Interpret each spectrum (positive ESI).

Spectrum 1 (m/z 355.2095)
69.0334:25[C4H5O+] 69.0698:13[C5H9+] 81.0697:21[C6H9+] 95.0853:100[C7H11+] 97.1009:25[C7H13+] 109.1009:31[C8H13+] 119.0852:10[C9H11+] 121.1008:11 123.0801:15[C8H11O+] 123.1164:11[C9H15+] 127.0386:19[C6H7O3+] 133.1008:12[C10H13+] 135.1164:15[C10H15+] 137.1321:22[C10H17+] 141.0906:13[C8H13O2+] 165.1633:17[C12H21+] 175.1476:23[C13H19+] 193.1582:36[C13H21O+]
Assignment: The ion is C19H31O6+. Eluted at 4.8 min.

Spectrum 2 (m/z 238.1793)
57.0700:8[C4H9+] 69.0698:9[C5H9+] 73.0646:9[C4H9O+] 81.0697:6[C6H9+] 83.0853:35[C6H11+] 95.0853:15[C7H11+] 97.0646:8[C6H9O+] 97.1009:6[C7H13+] 107.0853:8[C8H11+] 109.1009:8[C8H13+] 111.0802:10[C7H11O+] 121.1009:6 123.1165:6[C9H15+] 149.1321:12[C11H17+ loss of C3H7NO2] 167.1426:100[C11H19O+ loss of C3H5NO] 168.1460:5 198.1120:49 238.1796:31[precursor]
Assignment: The ion is C14H24NO2+. Eluted at 5.3 min.

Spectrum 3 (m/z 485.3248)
67.0542:4 69.0334:5[C4H5O+] 71.0854:24[C5H11+] 93.0696:4[C7H9+] 95.0489:4[C6H7O+] 109.1009:15[C8H13+] 111.0801:3 121.1009:43 139.1114:100[C9H15O+] 140.1147:5 323.2357:5[C23H31O+] 335.2358:3 353.2463:3 415.2473:3 455.3144:17[C29H43O4+ loss of CH2O] 456.3179:3 485.3249:48[precursor]
Assignment: The ion is C30H45O5+. Eluted at 5.2 min.

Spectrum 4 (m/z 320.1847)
69.0698:9[C5H9+] 86.0598:27[C4H8NO+] 87.0438:3 104.0703:16[C4H10NO2+] 121.0645:100[C8H9O+] 122.0677:5 220.2054:7[C15H26N+ loss of C3O4] 252.1224:7[C13H18NO4+ loss of C5H8] 320.1872:3[precursor]
Assignment: The ion is C18H26NO4+. Eluted at 5.0 min.

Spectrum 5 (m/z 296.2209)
67.0542:15[C5H7+] 69.0698:12[C5H9+] 81.0697:17[C6H9+] 86.0598:100[C4H8NO+] 95.0853:84[C7H11+] 97.1010:22[C7H13+] 104.0703:24[C4H10NO2+] 109.1009:20[C8H13+] 120.0805:38[C8H10N+] 121.1009:14 123.0801:12[C8H11O+] 130.0496:25[C5H8NO3+] 133.1008:15[C10H13+] 135.1166:16[C10H15+] 175.1477:27[C13H19+] 193.1583:53[C13H21O+] 277.2158:14 296.2212:40[precursor]
Assignment: The ion is C17H30NO3+. Eluted at 5.2 min.

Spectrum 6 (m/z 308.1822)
64.0158:2[C2H3NNa+] 67.0542:2[C5H7+] 69.0698:2[C5H9+] 81.0697:3[C6H9+] 85.0282:2[C4H5O2+] 93.0696:2[C7H9+] 95.0489:3[C6H7O+] 95.0853:3[C7H11+] 107.0851:2[C8H11+] 109.1009:2[C8H13+] 121.1006:2 123.0800:2[C8H11O+] 124.0002:19[C3H3NNaO3+] 133.1008:2[C10H13+] 154.0471:2[C5H9NNaO3+] 290.1719:26[C15H25NNaO3+ loss of H2O] 291.1684:2 308.1824:100[precursor]
Assignment: Likely formula C15H27NO4 ([M+Na]+, ion C15H27NNaO4+). Eluted at 5.0 min.

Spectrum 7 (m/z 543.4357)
57.0700:14[C4H9+] 71.0854:23[C5H11+] 81.0698:7[C6H9+] 85.1010:25[C6H13+] 86.0598:78[C4H8NO+] 87.0438:5[C4H7O2+] 95.0488:7[C6H7O+] 95.0853:15[C7H11+] 99.0802:4 104.0703:52[C4H10NO2+] 107.0853:4[C8H11+] 109.1009:5[C8H13+] 151.1477:34[C11H19+] 169.1580:4 191.1181:3 272.2214:100[C15H30NO3+] 273.2251:7
Assignment: The ion is C30H59N2O6+. Eluted at 5.3 min.

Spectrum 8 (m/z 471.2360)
67.0542:14[C5H7+] 71.0491:5[C4H7O+] 81.0697:5[C6H9+] 93.0697:6[C7H9+] 95.0489:100[C6H7O+] 95.0853:7[C7H11+] 105.0696:5[C8H9+] 121.0645:5[C8H9O+] 123.0801:18[C8H11O+] 139.0751:5[C8H11O2+] 141.0907:16[C8H13O2+] 147.0801:4[C10H11O+] 161.0956:5[C11H13O+] 177.0882:8 185.0960:4[C13H13O+] 203.1062:35[C13H15O2+] 287.1634:6[C18H23O3+] 425.2299:6[C26H33O5+ loss of CH2O2]
Assignment: The ion is C27H35O7+. Eluted at 5.1 min.

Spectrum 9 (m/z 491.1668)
67.0542:3[C5H7+] 69.0698:2[C5H9+] 81.0698:2[C6H9+] 93.0696:2[C7H9+] 95.0489:8[C6H7O+] 95.0853:2[C7H11+] 105.0695:2[C8H9+] 107.0853:2[C8H11+] 117.0695:2[C9H9+] 119.0851:2[C9H11+] 121.0645:2[C8H9O+] 145.1009:2[C11H13+] 185.0417:6[C6H10NaO5+] 313.0825:11[C19H14NaO3+] 314.0883:2 328.1058:15[C20H17NaO3+•] 329.1131:13[C20H18NaO3+] 491.1660:100[precursor]
Assignment: Likely formula C26H28O8 ([M+Na]+, ion C26H28NaO8+). Eluted at 4.9 min.
Ranked candidates for C26H28O8 [M+Na]+: Cucurbitarin C, COc1cc(-c2ccccc2)c(OC2OC(CO)C(O)C(O)C2O)c(OC)c1-c1ccccc1 (0.10); something else (0.90)

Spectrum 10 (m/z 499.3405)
67.0542:14[C5H7+] 69.0698:13[C5H9+] 81.0697:27[C6H9+] 83.0853:17[C6H11+] 95.0489:22[C6H7O+] 95.0853:21[C7H11+] 99.0438:16[C5H7O2+] 107.0853:100[C8H11+] 109.1009:23[C8H13+] 121.1009:14 123.1165:43[C9H15+] 137.0958:48[C9H13O+] 171.1164:12[C13H15+] 329.2103:12[C21H29O3+] 435.2856:45 463.2803:12 481.2939:35 481.3354:12
Assignment: The ion is C31H47O5+. Eluted at 5.3 min.

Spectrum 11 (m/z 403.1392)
95.0853:8[C7H11+] 171.0396:9[C6H7N2O4+] 232.0989:100[C16H12N2+•] 233.1027:13 258.1020:24[C17H12N3+] 259.0750:10[C18H11O2+] 270.1022:21[C18H12N3+] 274.0969:8[C17H12N3O+] 286.0968:21[C18H12N3O+] 288.1122:7[C18H14N3O+] 298.0964:10[C19H12N3O+] 310.0964:6[C20H12N3O+ loss of C2H7NO3] 326.0914:24[C20H12N3O2+ loss of C2H7NO2] 329.1388:14[C20H17N4O+ loss of C2H2O3] 339.1230:16[C21H15N4O+ loss of CH2O2 + H2O] 357.1334:16[C21H17N4O2+ loss of CH2O2] 385.1283:35[C22H17N4O3+ loss of H2O] 403.1366:7[precursor]
Assignment: Likely formula C22H18N4O4 ([M+H]+, ion C22H19N4O4+). Eluted at 5.1 min.

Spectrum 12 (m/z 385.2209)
69.0698:7[C5H9+] 81.0697:15[C6H9+] 95.0853:100[C7H11+] 107.0853:9[C8H11+] 109.1010:14[C8H13+] 119.0853:12[C9H11+] 121.1009:10 123.0801:11[C8H11O+] 133.1009:16[C10H13+] 135.1166:8[C10H15+] 137.1322:11[C10H17+] 139.0387:10[C7H7O3+] 157.0492:8[C7H9O4+] 165.1634:8[C12H21+] 175.1477:25[C13H19+] 193.1583:11[C13H21O+] 232.0989:12 357.1338:7
Assignment: The ion is C20H33O7+. Eluted at 5.1 min.

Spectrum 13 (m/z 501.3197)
95.0489:20[C6H7O+] 95.0853:11[C7H11+] 107.0853:27[C8H11+] 109.1009:18[C8H13+] 119.0852:16[C9H11+] 121.1009:12 123.0801:14[C8H11O+] 137.0958:77[C9H13O+] 139.1114:34[C9H15O+] 177.0882:20 252.1955:11 355.2259:18[C23H31O3+] 381.2414:61[C25H33O3+] 383.2201:18[C24H31O4+] 453.2975:13[C29H41O4+ loss of CH4O2] 465.2977:39[C30H41O4+ loss of 2 H2O] 483.3099:100[C30H43O5+ loss of H2O] 484.3128:16
Assignment: The ion is C30H45O6+. Eluted at 5.1 min.

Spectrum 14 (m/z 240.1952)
57.0701:47[C4H9+] 71.0854:69[C5H11+] 81.0697:14[C6H9+] 85.1010:68[C6H13+] 95.0853:37[C7H11+] 99.0802:10[C6H11O+] 99.1166:9[C7H15+] 105.0696:12[C8H9+] 109.1010:13[C8H13+] 122.0962:7[C8H12N+] 151.1478:100[C11H19+ loss of C3H7NO2] 153.0907:11[C9H13O2+ loss of C5H13N] 169.1583:21[C11H21O+ loss of C3H5NO] 170.1900:7[C11H24N+ loss of C3H2O2] 198.1121:92 198.1846:14[C12H24NO+ loss of C2H2O] 199.1151:33 240.1953:60[precursor]
Assignment: The ion is C14H26NO2+. Eluted at 5.2 min.

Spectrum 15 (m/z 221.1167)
91.0540:62[C7H7+] 93.0697:50[C7H9+] 105.0696:82[C8H9+] 107.0853:44[C8H11+] 111.0438:42 117.0695:61[C9H9+] 119.0853:67[C9H11+] 121.0645:54[C8H9O+] 129.0695:82[C10H9+ loss of C3H8O3] 131.0853:65[C10H11+ loss of C3H6O3] 133.1008:45[C10H13+ loss of C3H4O3] 135.0801:48[C9H11O+ loss of C4H6O2] 145.1009:46[C11H13+ loss of C2H4O3] 147.1164:100[C11H15+ loss of C2H2O3] 157.1008:95[C12H13+ loss of CH2O2 + H2O] 175.1113:77[C12H15O+ loss of CH2O2] 203.1062:76[C13H15O2+ loss of H2O] 221.1158:90[precursor]
Assignment: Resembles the [M+H]+ spectrum of Rupestonic acid (C=C(C(=O)O)C1CCC(C)C2CC(=O)C(C)=C2C1, m/z 249.1485); the precursor differs by -C2H4. Likely C13H16O3, observed as [M+H]+. Treat the relationship as a lead only. Eluted at 5.2 min.

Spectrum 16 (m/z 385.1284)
95.0852:53 143.0447:13[C5H7N2O3+] 171.0395:47 232.0987:100[C16H12N2+•] 258.1018:13[C17H12N3+] 270.1019:13[C18H12N3+] 271.0852:21[C18H11N2O+] 272.1173:12[C18H14N3+] 286.0966:15[C18H12N3O+ loss of C4H5NO2] 297.0641:14 298.0964:43[C19H12N3O+ loss of C3H5NO2] 299.0771:15 311.0796:14[C20H11N2O2+ loss of C2H6N2O] 315.0747:12[C19H11N2O3+ loss of C3H6N2] 326.0911:48[C20H12N3O2+ loss of C2H5NO] 357.1333:66[C21H17N4O2+ loss of CO] 367.1173:12[C22H15N4O2+ loss of H2O] 385.1274:22[precursor]
Assignment: Likely formula C22H16N4O3 ([M+H]+, ion C22H17N4O3+). Eluted at 5.1 min.
Ranked candidates for C22H16N4O3 [M+H]+: Gliocladin C, CN1C(=O)C(=O)N2C(=CC3(c4c[nH]c5ccccc45)c4ccccc4NC23)C1=O (0.15); something else (0.85)

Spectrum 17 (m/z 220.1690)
71.0854:12[C5H11+] 99.0802:9[C6H11O+] 105.0696:100[C8H9+] 106.0729:4 121.0645:4 122.0961:89[C8H12N+ loss of C6H10O] 123.0995:3 157.1008:3 203.1061:3 220.1689:40[precursor]
Assignment: Likely formula C14H21NO ([M+H]+, ion C14H22NO+). Class: Fatty Acyls. Eluted at 5.3 min.
Ranked candidates for C14H21NO [M+H]+: Phenylethylamide 219.2, CCCCCC(=O)NCCc1ccccc1 (0.13); something else (0.87)

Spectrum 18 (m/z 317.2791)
57.0700:20[C4H9+] 69.0698:5[C5H9+] 71.0854:27[C5H11+] 81.0697:14[C6H9+] 85.1010:28[C6H13+] 86.0598:87[C4H8NO+] 87.0438:5[C4H7O2+] 95.0853:20[C7H11+] 97.0645:5[C6H9O+] 99.0802:5[C6H11O+] 104.0704:55[C4H10NO2+] 109.1009:9[C8H13+] 139.0750:14[C8H11O2+] 151.1477:39[C11H19+] 272.0800:10 272.2214:100[C15H30NO3+ loss of C2H7N] 273.2249:9 299.1999:6
Assignment: The ion is C17H37N2O3+. Class: Carboxylic acids and derivatives. Eluted at 5.3 min.

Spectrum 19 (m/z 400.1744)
69.0698:16[C5H9+] 81.0697:13[C6H9+] 95.0489:19[C6H7O+] 95.0853:9[C7H11+] 99.0802:9[C6H11O+] 194.0959:21[C14H12N+] 195.1006:9 238.1219:40[C16H16NO+] 239.0932:22[C15H13NO2+•] 240.1002:11 255.2100:12 263.1294:11[C18H17NO+•] 294.1480:59[C19H20NO2+] 320.1636:15[C21H22NO2+ loss of CH4O4] 338.1740:22[C21H24NO3+ loss of CH2O3] 381.3141:10 382.1638:28[C22H24NO5+ loss of H2O] 400.1743:100[precursor]
Assignment: The ion is C22H26NO6+. Eluted at 4.9 min.

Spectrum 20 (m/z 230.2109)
55.0544:3[C4H7+] 57.0700:8[C4H9+] 69.0698:12[C5H9+] 71.0490:5 71.0854:20[C5H11+] 81.0697:4[C6H9+] 83.0853:3[C6H11+] 88.1118:38[C5H14N+] 97.1009:5[C7H13+] 109.1009:5 114.0911:10[C6H12NO+] 125.0957:4[C8H13O+] 160.0990:11 212.2003:100[C13H26NO+ loss of H2O] 213.2037:8 230.2103:19[precursor]
Assignment: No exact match. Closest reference: 3-hydroxynonanoyl amylamine, CCCCCCC(O)CC(=O)NCCCCC ([M+H]+ 244.2271), shifted by -14.0157 (-CH2). Formula C13H27NO2, [M+H]+. Reads as one CH2 fewer (demethylated form or lower homolog). The link is tentative. Eluted at 5.1 min.

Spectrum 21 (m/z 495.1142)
86.0598:3 181.0604:10[C8H9N2O3+] 199.0709:100[C8H11N2O4+] 200.0744:5 232.0989:56 233.1063:39 234.1101:3 245.1065:4 314.1133:5[C16H16N3O4+] 395.1487:5[C24H19N4O2+ loss of H4O2S2] 411.1447:3 412.1513:5 413.1593:11[C24H21N4O3+ loss of H2OS2]
Assignment: Likely formula C24H22N4O4S2 ([M+H]+, ion C24H23N4O4S2+). Eluted at 5.3 min.
Ranked candidates for C24H22N4O4S2 [M+H]+: bionectin B, CC(O)C12SSC3(C(=O)N1C)C(O)C1(c4c[nH]c5ccccc45)c4ccccc4NC1N3C2=O (0.43); something else (0.57)

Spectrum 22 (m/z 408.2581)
69.0698:19[C5H9+] 81.0697:27[C6H9+] 95.0489:20[C6H7O+] 95.0853:100[C7H11+] 97.1010:20[C7H13+] 107.0853:19[C8H11+] 109.1010:27[C8H13+] 119.0853:18[C9H11+] 121.1009:18 135.1166:20[C10H15+] 137.1322:55[C10H17+] 141.0907:34[C8H13O2+] 165.1634:29[C12H21+] 175.1477:48[C13H19+] 193.1583:62[C13H21O+] 211.1683:25[C13H23O2+] 337.1995:26[C19H29O5+ loss of H9NO3] 355.2104:22[C19H31O6+ loss of 2 H2O + NH3]
Assignment: Likely formula C19H34O8 ([M+NH4]+, ion C19H38NO8+). Eluted at 4.8 min.

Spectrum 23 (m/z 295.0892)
85.0645:7[C5H9O+] 95.0853:6 109.1009:7 114.1274:7 123.0801:5 127.0750:34 167.0699:5 243.0909:10[C17H11N2+ loss of H4OS] 244.0987:70[C17H12N2+•] 245.1049:16 262.0551:26[C16H10N2S+•] 263.0627:33[C16H11N2S+ loss of CH4O] 277.0786:87[C17H13N2S+ loss of H2O] 277.1868:7 278.0860:100[C17H14N2S+•] 279.0891:10 280.0655:6 295.0889:24[precursor]
Assignment: Likely formula C17H14N2OS ([M+H]+, ion C17H15N2OS+). Eluted at 4.9 min.

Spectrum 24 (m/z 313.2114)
57.0700:13[C4H9+] 69.0698:14[C5H9+] 73.0646:11[C4H9O+] 81.0697:10[C6H9+] 83.0853:44[C6H11+] 85.0646:9[C5H9O+] 95.0853:20[C7H11+] 97.0646:11[C6H9O+] 97.1010:8[C7H13+] 107.0853:11[C8H11+] 109.1009:10[C8H13+] 111.0801:13[C7H11O+] 123.1165:9[C9H15+] 149.1321:15[C11H17+] 167.1426:85[C11H19O+] 181.1582:8[C12H21O+] 238.1795:100[C14H24NO2+ loss of C2H5NO2] 313.2129:15[precursor]
Assignment: The ion is C16H29N2O4+. Class: Carboxylic acids and derivatives. Eluted at 4.9 min.

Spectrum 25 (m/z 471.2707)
67.0542:3[C5H7+] 69.0698:2[C5H9+] 81.0697:2[C6H9+] 93.0697:2[C7H9+] 95.0489:11[C6H7O+] 95.0852:2[C7H11+] 105.0697:2[C8H9+] 107.0852:2[C8H11+] 121.0644:2[C8H9O+] 123.0801:2[C8H11O+] 131.0853:2[C10H11+] 203.1060:2[C13H15O2+] 245.1140:2[C13H18NaO3+] 247.1297:2[C13H20NaO3+] 249.1454:19[C13H22NaO3+] 250.1496:2 265.1402:5[C13H22NaO4+] 471.2709:100[precursor]
Assignment: Likely formula C26H40O6 ([M+Na]+, ion C26H40NaO6+). Eluted at 5.2 min.

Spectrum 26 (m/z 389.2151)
69.0698:14[C5H9+] 81.0697:18[C6H9+] 83.0853:15[C6H11+] 93.0697:18[C7H9+] 95.0489:18[C6H7O+] 95.0853:96[C7H11+] 97.1010:22[C7H13+] 107.0853:20[C8H11+] 109.1009:26[C8H13+] 119.0852:34[C9H11+] 121.1009:29 123.0801:17[C8H11O+] 133.1008:50[C10H13+] 135.1165:28[C10H15+] 137.1321:14[C10H17+] 141.0907:23[C8H13O2+] 175.1477:100[C13H19+] 193.1583:63[C13H21O+]
Assignment: Best formula C19H32O8 as [M+H]+; not identified further. Eluted at 4.9 min.

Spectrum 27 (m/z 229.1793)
55.0544:24[C4H7+] 67.0542:39[C5H7+] 69.0698:31[C5H9+] 71.0490:55[C4H7O+] 81.0697:47[C6H9+] 83.0489:24[C5H7O+] 83.0853:32[C6H11+] 93.0697:13[C7H9+] 95.0853:60[C7H11+] 97.1010:18[C7H13+] 99.0802:16[C6H11O+] 107.0853:20[C8H11+] 109.1009:100[C8H13+] 113.0957:15 125.0958:46[C8H13O+] 175.1477:25[C13H19+ loss of 3 H2O] 193.1583:20[C13H21O+ loss of 2 H2O] 211.1686:15[C13H23O2+ loss of H2O]
Assignment: Level 3: related to FA 18:2;O, with -C5H8 (-68.0626 Da). Likely C13H24O3, observed as [M+H]+. The scaffold is a hypothesis. Eluted at 4.9 min.

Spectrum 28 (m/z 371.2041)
67.0542:8[C5H7+] 69.0698:8[C5H9+] 81.0697:13[C6H9+] 93.0696:7[C7H9+] 95.0853:100[C7H11+] 97.1009:8[C7H13+] 107.0853:7[C8H11+] 109.1009:17[C8H13+] 119.0852:9[C9H11+] 121.1009:8 123.0801:13[C8H11O+] 133.1008:11[C10H13+] 135.1165:9[C10H15+] 137.1322:9[C10H17+] 151.0750:7[C9H11O2+] 165.1633:8[C12H21+] 175.1476:17[C13H19+] 193.1583:9[C13H21O+]
Assignment: Ion formula probably C19H31O7+. Another ion of the same compound would help confirm this. Eluted at 4.8 min.

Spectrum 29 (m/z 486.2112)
67.0542:3 69.0334:3 85.0282:18[C4H5O2+] 95.0489:11[C6H7O+] 127.0386:8[C6H7O3+] 145.0492:6[C6H9O4+] 163.0598:5[C6H11O5+] 244.0595:3 260.0824:25[C18H12O2+•] 263.1248:4 265.1403:5 275.1059:100[C19H15O2+] 276.1093:12 292.1086:62[C19H16O3+•] 293.1117:7 307.1318:76[C20H19O3+] 308.1352:9
Assignment: Likely formula C26H28O8 ([M+NH4]+, ion C26H32NO8+). Eluted at 4.9 min.
Ranked candidates for C26H28O8 [M+NH4]+: Cucurbitarin C, COc1cc(-c2ccccc2)c(OC2OC(CO)C(O)C(O)C2O)c(OC)c1-c1ccccc1 (0.14); something else (0.86)

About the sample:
Sample origin: Alternaria
Mass spectrometer: Q Exactive
Study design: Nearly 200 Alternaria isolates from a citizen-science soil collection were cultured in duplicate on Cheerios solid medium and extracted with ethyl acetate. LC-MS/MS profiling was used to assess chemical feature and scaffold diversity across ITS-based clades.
Time: 3 weeks
Method: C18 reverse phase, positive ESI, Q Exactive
Extract: ethyl acetate
Material: fungal culture extract
Dataset: Chemical and Genetic Fungal Diversity
